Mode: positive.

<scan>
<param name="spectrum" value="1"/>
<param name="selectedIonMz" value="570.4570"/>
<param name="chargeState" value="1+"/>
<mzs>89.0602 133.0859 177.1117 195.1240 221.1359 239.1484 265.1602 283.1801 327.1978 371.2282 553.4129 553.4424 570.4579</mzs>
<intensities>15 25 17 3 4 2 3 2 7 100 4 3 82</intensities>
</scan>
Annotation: Ion C29H64NO9+, likely [M+NH4]+ of C29H60O9; structure open. Elutes at 1983 s.
Assigned peaks: 89.0602 = C4H9O2+ | 133.0859 = C6H13O3+ | 177.1117 = C8H17O4+ | 371.2282 = C16H35O9+ | 570.4579 = precursor
Possible structures for C29H60O9 [M+NH4]+ (probability): CCCCCCCCCCCC(C)OCCOCCOCCOCCOCCOCCOCCOCCO (0.23) | CCCCCCCCCCCCCOCCOCCOCCOCCOCCOCCOCCOCCO (0.06) | CCCCCCC(CCCCCC)OCCOCCOCCOCCOCCOCCOCCOCCO (in silico) (0.03) | something else (0.68)

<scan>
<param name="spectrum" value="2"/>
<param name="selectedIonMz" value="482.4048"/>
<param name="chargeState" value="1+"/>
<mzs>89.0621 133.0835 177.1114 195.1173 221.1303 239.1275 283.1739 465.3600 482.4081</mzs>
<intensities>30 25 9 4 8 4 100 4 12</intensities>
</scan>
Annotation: Ion C25H56NO7+, likely [M+NH4]+ of C25H52O7; structure open. Elutes at 1987 s.
Assigned peaks: 283.1739 = C12H27O7+ | 482.4081 = precursor
Possible structures for C25H52O7 [M+NH4]+ (probability): CCCCCCCCCCCCCOCCOCCOCCOCCOCCOCCO (0.28) | CCCCCCCCCCCC(C)OCCOCCOCCOCCOCCOCCO (in silico) (0.06) | something else (0.66)

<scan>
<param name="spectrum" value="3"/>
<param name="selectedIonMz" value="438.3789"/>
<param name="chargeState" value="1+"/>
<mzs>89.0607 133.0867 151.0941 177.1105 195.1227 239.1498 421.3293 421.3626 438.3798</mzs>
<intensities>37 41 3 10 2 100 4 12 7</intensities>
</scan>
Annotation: Ion C23H52NO6+, likely [M+NH4]+ of C23H48O6; structure open. Elutes at 1996 s.
Assigned peaks: 239.1498 = C10H23O6+ | 438.3798 = precursor
Possible structures for C23H48O6 [M+NH4]+ (probability): 2-[2-[2-[2-(2-tridecoxyethoxy)ethoxy]ethoxy]ethoxy]ethanol, CCCCCCCCCCCCCOCCOCCOCCOCCOCCO (0.20) | CCCCCCCCCCCC(C)OCCOCCOCCOCCOCCO (in silico) (0.08) | CC(C)CC(C)CCCC(C)CCOCCOCCOCCOCCOCCO (0.03) | something else (0.69)

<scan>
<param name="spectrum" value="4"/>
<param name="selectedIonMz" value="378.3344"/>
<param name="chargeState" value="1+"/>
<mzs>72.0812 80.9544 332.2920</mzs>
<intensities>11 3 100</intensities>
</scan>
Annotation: Composition C22H45NNaO2+; not identified further. Another ion of the same compound would help confirm this. Elutes at 2002 s.
Assigned peaks: 72.0812 = C4H10N+ | 332.2920 = C20H39NNaO+ (C2H6O lost)

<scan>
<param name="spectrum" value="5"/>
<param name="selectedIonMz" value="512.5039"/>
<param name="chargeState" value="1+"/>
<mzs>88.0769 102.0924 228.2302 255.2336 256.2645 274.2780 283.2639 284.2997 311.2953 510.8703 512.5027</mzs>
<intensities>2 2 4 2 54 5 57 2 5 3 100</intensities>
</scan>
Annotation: Composition C32H66NO3+; not identified further. Elutes at 2062 s.
Assigned peaks: 256.2645 = C16H34NO+ | 283.2639 = C18H35O2+ | 311.2953 = C20H39O2+ | 512.5027 = precursor

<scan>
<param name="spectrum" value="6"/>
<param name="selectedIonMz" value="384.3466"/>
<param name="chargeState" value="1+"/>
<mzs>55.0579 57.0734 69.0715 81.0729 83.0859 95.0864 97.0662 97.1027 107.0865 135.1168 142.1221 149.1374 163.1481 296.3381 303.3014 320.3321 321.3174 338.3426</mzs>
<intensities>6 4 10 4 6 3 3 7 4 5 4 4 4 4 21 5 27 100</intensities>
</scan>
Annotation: Ion C23H46NO3+, likely [M+H]+ of C23H45NO3; structure open. Likely class: Fatty Acyls. Elutes at 2068 s.
Assigned peaks: 83.0859 = C6H11+ | 107.0865 = C8H11+ | 135.1168 = C10H15+ | 163.1481 = C12H19+ | 320.3321 = C22H42N+ (CH2O2 + H2O lost) | 321.3174 = C22H41O+ (CH5NO2 lost) | 338.3426 = C22H44NO+ (CH2O2 lost)

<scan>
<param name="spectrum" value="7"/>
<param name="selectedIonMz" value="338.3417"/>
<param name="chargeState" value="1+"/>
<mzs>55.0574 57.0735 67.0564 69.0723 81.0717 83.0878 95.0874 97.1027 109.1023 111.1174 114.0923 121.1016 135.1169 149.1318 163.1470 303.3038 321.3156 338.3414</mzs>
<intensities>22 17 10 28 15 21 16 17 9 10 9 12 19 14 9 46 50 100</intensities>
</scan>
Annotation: Composition C22H44NO+; not identified further. Elutes at 2072 s.
Assigned peaks: 109.1023 = C8H13+ | 111.1174 = C8H15+ | 114.0923 = C6H12NO+ | 121.1016 = C9H13+ | 135.1169 = C10H15+ | 149.1318 = C11H17+ | 303.3038 = C22H39+ (H2O + NH3 lost) | 321.3156 = C22H41O+ (NH3 lost) | 338.3414 = precursor

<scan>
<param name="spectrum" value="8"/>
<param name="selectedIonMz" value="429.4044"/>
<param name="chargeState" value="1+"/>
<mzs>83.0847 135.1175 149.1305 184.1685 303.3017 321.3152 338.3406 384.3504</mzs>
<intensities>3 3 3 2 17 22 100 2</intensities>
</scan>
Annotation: Composition C25H53N2O3+; not identified further. Elutes at 2072 s.
Assigned peaks: 303.3017 = C17H39N2O2+ | 321.3152 = C22H41O+ | 338.3406 = C22H44NO+ (C3H9NO2 lost)

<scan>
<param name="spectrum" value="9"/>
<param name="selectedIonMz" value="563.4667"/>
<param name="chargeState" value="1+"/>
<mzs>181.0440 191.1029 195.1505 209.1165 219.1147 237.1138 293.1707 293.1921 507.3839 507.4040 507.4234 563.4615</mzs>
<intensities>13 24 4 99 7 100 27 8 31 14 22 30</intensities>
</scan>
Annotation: Ion C35H63O5+, likely [M+H]+ of C35H62O5; structure open. Elutes at 2085 s.
Assigned peaks: 209.1165 = C12H17O3+ | 237.1138 = C13H17O4+ | 293.1921 = C21H25O+ | 507.4040 = C31H55O5+ (C4H8 lost) | 563.4615 = precursor

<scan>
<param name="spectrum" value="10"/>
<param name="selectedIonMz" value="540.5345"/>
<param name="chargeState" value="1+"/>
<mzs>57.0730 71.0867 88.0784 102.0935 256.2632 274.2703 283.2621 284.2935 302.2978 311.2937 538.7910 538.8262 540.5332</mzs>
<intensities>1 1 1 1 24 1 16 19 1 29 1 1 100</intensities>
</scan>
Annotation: Composition C34H70NO3+; not identified further. Elutes at 2096 s.
Assigned peaks: 256.2632 = C16H34NO+ | 283.2621 = C18H35O2+ | 284.2935 = C18H38NO+ | 311.2937 = C20H39O2+ | 540.5332 = precursor

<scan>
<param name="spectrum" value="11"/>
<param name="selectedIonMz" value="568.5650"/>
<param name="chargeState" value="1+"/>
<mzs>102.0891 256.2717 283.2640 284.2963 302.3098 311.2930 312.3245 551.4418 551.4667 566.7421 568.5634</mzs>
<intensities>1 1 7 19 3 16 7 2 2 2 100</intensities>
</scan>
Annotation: Composition C36H74NO3+; not identified further. Likely class: Fatty Acyls. Elutes at 2145 s.
Assigned peaks: 283.2640 = C18H35O2+ | 284.2963 = C18H38NO+ | 311.2930 = C20H39O2+ | 312.3245 = C20H42NO+ | 568.5634 = precursor

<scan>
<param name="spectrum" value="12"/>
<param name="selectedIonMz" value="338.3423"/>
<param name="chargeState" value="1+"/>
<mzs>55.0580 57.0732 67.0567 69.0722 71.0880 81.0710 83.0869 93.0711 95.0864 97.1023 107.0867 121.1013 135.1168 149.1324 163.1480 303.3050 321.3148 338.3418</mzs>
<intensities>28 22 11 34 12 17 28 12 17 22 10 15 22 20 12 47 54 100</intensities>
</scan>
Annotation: Ion C22H44NO+, likely [M+H]+ of C22H43NO; structure open. Likely class: Fatty Acyls. Elutes at 2185 s.
Assigned peaks: 81.0710 = C6H9+ | 93.0711 = C7H9+ | 95.0864 = C7H11+ | 97.1023 = C7H13+ | 107.0867 = C8H11+ | 121.1013 = C9H13+ | 135.1168 = C10H15+ | 149.1324 = C11H17+ | 163.1480 = C12H19+ | 303.3050 = C22H39+ (H2O + NH3 lost) | 321.3148 = C22H41O+ (NH3 lost) | 338.3418 = precursor

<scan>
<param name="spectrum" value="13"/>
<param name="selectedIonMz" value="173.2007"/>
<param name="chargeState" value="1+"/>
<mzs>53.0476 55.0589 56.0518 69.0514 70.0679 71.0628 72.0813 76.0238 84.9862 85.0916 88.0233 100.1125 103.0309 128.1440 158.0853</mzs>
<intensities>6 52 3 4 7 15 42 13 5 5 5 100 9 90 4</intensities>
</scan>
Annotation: Ion C10H25N2+, likely [M+H]+ of C10H24N2; structure open. Likely class: Organonitrogen compounds. Elutes at 2398 s.
Assigned peaks: 72.0813 = C4H10N+ | 100.1125 = C6H14N+ (C4H11N lost) | 128.1440 = C8H18N+ (C2H7N lost)

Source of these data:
Source given for the study: vinegar
Mass spectrometer: Agilent 5977B,  TripleTOF5600
Sample: material: commercial vinegar
Title: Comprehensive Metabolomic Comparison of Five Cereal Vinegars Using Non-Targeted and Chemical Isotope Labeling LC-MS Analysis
Keywords: GC-MS, LC-MS
